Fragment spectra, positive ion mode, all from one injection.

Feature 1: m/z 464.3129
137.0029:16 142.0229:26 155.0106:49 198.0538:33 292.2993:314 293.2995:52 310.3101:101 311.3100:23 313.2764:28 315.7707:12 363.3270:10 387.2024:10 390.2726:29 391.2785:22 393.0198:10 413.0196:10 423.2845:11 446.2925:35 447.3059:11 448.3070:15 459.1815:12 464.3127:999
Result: Ion C23H47NO6P+, likely [M+H]+ of C23H46NO6P; structure open. (p = 0.93). RT 295 s.
Fragment ions: 155.0106 = C3H8O5P+ | 292.2993 = C20H38N+ | 310.3101 = C20H40NO+ | 464.3127 = precursor
Chance of each structure for C23H46NO6P [M+H]+: 0.14 CCCCCC=CCC=CCCCCCCCCNCCOP(=O)(O)OCC(O)CO (in silico) | 0.86 not listed

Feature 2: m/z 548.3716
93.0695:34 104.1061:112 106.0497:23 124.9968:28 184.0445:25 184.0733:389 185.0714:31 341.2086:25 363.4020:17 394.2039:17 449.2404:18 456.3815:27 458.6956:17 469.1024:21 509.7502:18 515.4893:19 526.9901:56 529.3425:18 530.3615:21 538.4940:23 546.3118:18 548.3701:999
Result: lysophosphatidylcholine; LPC 20:2; C28H54NO7P; [M+H]+. RT 299 s.
Fragment ions: 93.0695 = C7H9+ | 104.1061 = C5H14NO+ | 106.0497 = C3H8NO3+ | 184.0733 = C5H15NO4P+ | 341.2086 = C15H34O6P+ | 530.3615 = C28H53NO6P+ loss of H2O | 548.3701 = precursor

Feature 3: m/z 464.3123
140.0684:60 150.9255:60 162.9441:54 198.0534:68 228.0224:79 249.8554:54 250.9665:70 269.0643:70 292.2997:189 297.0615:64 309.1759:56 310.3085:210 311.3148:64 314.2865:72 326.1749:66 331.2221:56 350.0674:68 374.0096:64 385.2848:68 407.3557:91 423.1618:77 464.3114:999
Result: No confident match or formula. RT 307 s.

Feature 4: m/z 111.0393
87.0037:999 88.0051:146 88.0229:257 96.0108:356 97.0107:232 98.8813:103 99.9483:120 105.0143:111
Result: No confident match or formula. RT 311 s.

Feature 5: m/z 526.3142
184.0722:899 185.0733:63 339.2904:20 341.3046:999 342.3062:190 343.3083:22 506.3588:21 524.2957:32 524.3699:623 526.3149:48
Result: [M+H]+ of LPS 18:0, C24H48NO9P. (p = 0.92). RT 312 s.
Fragment ions: 184.0722 = C5H15NO4P+ | 341.3046 = C21H41O3+ | 526.3149 = precursor

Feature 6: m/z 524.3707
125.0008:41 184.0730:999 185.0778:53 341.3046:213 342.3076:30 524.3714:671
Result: Ion formula C26H55NO7P+; adduct and structure open. Likely class: Glycerophospholipids. (p = 1.00). RT 315 s.
Fragment ions: 184.0730 = C5H15NO4P+ | 341.3046 = C21H41O3+ | 524.3714 = precursor

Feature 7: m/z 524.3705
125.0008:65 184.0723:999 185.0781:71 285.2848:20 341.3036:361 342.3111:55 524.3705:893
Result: Ion formula C26H55NO7P+; adduct and structure open. Likely class: Glycerophospholipids. (p = 1.00). RT 316 s.
Fragment ions: 184.0723 = C5H15NO4P+ | 341.3036 = C21H41O3+ | 524.3705 = precursor

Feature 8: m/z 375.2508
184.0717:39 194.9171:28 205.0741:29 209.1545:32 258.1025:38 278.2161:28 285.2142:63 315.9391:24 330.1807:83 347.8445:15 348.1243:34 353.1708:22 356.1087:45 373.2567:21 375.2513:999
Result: No confident match or formula. RT 325 s.

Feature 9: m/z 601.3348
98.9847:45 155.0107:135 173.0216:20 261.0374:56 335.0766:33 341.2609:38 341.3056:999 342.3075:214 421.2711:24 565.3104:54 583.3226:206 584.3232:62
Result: [M+H]+ of LPI 18:0, C27H53O12P. (p = 0.93). RT 326 s.
Fragment ions: 98.9847 = H4O4P+ | 155.0107 = C3H8O5P+ | 341.3056 = C21H41O3+ | 565.3104 = C27H50O10P+ loss of 2 H2O | 583.3226 = C27H52O11P+ loss of H2O

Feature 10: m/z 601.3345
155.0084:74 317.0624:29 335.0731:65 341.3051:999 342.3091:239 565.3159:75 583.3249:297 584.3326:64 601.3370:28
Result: [M+H]+ of LPI 18:0, C27H53O12P. (p = 0.94). RT 328 s.
Fragment ions: 335.0731 = C9H20O11P+ | 341.3051 = C21H41O3+ | 583.3249 = C27H52O11P+ loss of H2O | 601.3370 = precursor

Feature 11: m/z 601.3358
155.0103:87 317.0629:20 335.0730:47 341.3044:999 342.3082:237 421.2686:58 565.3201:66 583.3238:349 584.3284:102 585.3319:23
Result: [M+H]+ of LPI 18:0, C27H53O12P. (p = 0.94). RT 329 s.
Fragment ions: 155.0103 = C3H8O5P+ | 335.0730 = C9H20O11P+ | 341.3044 = C21H41O3+ | 421.2686 = C21H42O6P+ | 583.3238 = C27H52O11P+ loss of H2O

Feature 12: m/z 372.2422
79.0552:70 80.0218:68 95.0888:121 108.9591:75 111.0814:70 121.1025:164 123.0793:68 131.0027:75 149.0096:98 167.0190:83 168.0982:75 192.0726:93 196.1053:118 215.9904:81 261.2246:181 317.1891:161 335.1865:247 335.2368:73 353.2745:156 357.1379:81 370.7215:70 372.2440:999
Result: Unknown. RT 334 s.

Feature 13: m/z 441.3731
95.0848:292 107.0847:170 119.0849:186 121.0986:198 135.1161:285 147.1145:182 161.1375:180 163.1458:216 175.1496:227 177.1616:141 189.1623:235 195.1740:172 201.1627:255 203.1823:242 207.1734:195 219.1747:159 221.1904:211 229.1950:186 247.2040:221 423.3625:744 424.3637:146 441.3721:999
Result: Ion formula C30H49O2+; adduct and structure open. (p = 1.00). RT 335 s.
Fragment ions: 95.0848 = C7H11+ | 107.0847 = C8H11+ | 119.0849 = C9H11+ | 135.1161 = C10H15+ | 189.1623 = C14H21+ | 195.1740 = C13H23O+ | 201.1627 = C15H21+ | 207.1734 = C14H23O+ | 219.1747 = C15H23O+ | 221.1904 = C15H25O+ | 229.1950 = C17H25+ | 247.2040 = C17H27O+ | 423.3625 = C30H47O+ loss of H2O | 441.3721 = precursor

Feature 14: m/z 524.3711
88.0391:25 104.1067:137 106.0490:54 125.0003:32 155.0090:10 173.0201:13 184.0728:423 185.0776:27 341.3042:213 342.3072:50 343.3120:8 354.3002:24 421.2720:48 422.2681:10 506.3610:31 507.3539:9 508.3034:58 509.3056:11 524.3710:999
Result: Lipid: LPC 18:0 (C26H54NO7P, [M+H]+). RT 337 s.
Fragment ions: 88.0391 = C3H6NO2+ | 104.1067 = C5H14NO+ | 106.0490 = C3H8NO3+ | 125.0003 = C2H6O4P+ | 184.0728 = C5H15NO4P+ | 341.3042 = C21H41O3+ | 354.3002 = C21H40NO3+ | 506.3610 = C26H53NO6P+ loss of H2O | 524.3710 = precursor

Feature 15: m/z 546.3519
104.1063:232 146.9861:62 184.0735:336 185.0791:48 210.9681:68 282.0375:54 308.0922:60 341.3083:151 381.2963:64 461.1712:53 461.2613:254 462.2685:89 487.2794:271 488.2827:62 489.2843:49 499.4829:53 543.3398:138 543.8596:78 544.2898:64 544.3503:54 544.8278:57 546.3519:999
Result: Ion formula C26H54NNaO7P+; adduct and structure open. (p = 0.99). RT 337 s.
Fragment ions: 104.1063 = C5H14NO+ | 341.3083 = C24H39N+• | 461.2613 = C21H43NaO7P+ loss of C5H11N | 487.2794 = C23H45NaO7P+ loss of C3H9N

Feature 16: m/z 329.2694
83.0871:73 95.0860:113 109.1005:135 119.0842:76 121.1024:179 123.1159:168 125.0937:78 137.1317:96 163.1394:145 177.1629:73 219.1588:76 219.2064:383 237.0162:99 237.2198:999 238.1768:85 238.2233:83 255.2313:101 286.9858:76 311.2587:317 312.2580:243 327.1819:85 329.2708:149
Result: Ion formula C19H37O4+; adduct and structure open. (p = 0.95). RT 349 s.
Fragment ions: 95.0860 = C7H11+ | 109.1005 = C8H13+ | 119.0842 = C9H11+ | 123.1159 = C9H15+ | 137.1317 = C10H17+ | 177.1629 = C13H21+ | 219.1588 = C11H23O4+ | 237.2198 = C16H29O+ loss of C3H8O3 | 255.2313 = C16H31O2+ loss of C3H6O2 | 311.2587 = C19H35O3+ loss of H2O | 329.2708 = precursor

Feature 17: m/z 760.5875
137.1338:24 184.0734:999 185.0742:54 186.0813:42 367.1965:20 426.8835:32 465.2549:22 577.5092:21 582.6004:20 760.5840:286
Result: Level 3: PC 34:1 | C42H82NO8P | [M+H]+. RT 358 s.
Fragment ions: 184.0734 = C5H15NO4P+ | 760.5840 = precursor

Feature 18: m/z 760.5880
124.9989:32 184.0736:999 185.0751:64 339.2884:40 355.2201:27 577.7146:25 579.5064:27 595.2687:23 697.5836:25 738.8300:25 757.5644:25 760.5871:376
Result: Fragments are those of a phosphatidylcholine. Mass fits PC 34:1, C42H82NO8P, as [M+H]+. RT 359 s.
Fragment ions: 184.0736 = C5H15NO4P+ | 339.2884 = C21H39O3+ | 760.5871 = precursor

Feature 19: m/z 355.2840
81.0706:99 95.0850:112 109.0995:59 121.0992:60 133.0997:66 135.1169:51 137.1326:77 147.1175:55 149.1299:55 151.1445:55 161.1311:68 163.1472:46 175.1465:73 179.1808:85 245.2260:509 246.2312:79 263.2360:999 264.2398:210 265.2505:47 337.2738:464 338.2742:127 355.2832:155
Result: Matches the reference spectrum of MG 18:2: C21H38O4, ion [M+H]+. RT 366 s.
Fragment ions: 95.0850 = C7H11+ | 133.0997 = C10H13+ | 135.1169 = C10H15+ | 137.1326 = C10H17+ | 161.1311 = C12H17+ | 163.1472 = C12H19+ | 175.1465 = C13H19+ | 245.2260 = C18H29+ | 263.2360 = C18H31O+ loss of C3H8O3 | 265.2505 = C18H33O+ loss of C3H6O3 | 337.2738 = C21H37O3+ loss of H2O | 355.2832 = precursor

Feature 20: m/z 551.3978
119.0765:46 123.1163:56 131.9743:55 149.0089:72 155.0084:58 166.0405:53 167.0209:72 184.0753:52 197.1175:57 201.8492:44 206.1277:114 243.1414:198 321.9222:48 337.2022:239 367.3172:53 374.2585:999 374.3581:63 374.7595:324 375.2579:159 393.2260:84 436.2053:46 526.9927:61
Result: No annotation. RT 370 s.

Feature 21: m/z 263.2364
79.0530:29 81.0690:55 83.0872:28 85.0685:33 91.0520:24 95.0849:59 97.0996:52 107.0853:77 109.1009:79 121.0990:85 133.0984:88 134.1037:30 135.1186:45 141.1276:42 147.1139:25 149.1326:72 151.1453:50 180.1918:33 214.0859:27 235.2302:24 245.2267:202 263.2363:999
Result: Ion formula C18H31O+; adduct and structure open. (p = 1.00). RT 373 s.
Fragment ions: 79.0530 = C6H7+ | 81.0690 = C6H9+ | 95.0849 = C7H11+ | 107.0853 = C8H11+ | 109.1009 = C8H13+ | 141.1276 = C9H17O+ | 149.1326 = C11H17+ | 245.2267 = C18H29+ loss of H2O | 263.2363 = precursor

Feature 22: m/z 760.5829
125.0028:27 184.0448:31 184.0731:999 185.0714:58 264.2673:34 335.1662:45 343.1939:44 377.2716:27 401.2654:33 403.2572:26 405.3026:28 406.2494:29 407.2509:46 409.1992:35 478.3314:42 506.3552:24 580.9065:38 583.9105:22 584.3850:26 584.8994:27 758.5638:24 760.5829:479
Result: Level 3: PC 34:1 | C42H82NO8P | [M+H]+. RT 381 s.
Fragment ions: 184.0731 = C5H15NO4P+ | 760.5829 = precursor

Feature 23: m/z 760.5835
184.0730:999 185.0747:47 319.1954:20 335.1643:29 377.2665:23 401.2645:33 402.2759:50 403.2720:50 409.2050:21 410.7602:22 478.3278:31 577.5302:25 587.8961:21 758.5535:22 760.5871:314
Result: Level 3: PC 34:1 | C42H82NO8P | [M+H]+. Sum composition; the individual chains are not resolved. RT 385 s.
Fragment ions: 184.0730 = C5H15NO4P+ | 760.5871 = precursor

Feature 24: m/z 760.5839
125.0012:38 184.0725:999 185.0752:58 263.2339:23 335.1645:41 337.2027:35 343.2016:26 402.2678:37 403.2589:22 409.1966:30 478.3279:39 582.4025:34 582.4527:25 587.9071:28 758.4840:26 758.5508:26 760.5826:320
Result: Fragments are those of a phosphatidylcholine. Mass fits PC 34:1, C42H82NO8P, as [M+H]+. Sum composition; the individual chains are not resolved. RT 386 s.
Fragment ions: 184.0725 = C5H15NO4P+ | 760.5826 = precursor

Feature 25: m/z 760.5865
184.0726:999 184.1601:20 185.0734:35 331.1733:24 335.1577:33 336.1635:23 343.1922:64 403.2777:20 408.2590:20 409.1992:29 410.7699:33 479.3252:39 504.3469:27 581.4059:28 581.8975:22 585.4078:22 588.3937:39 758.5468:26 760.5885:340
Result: phosphatidylcholine; PC 34:1; C42H82NO8P; [M+H]+. RT 387 s.
Fragment ions: 184.0726 = C5H15NO4P+ | 760.5885 = precursor

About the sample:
Organism: Mus musculus
Instrument: Bruker impact HD (Q-TOF)
Preparation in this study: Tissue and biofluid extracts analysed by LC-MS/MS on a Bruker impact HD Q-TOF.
Time: embryonic day 17.5
Data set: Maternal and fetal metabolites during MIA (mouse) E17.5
Keywords: Microbiome, pregnancy, fetomaternal
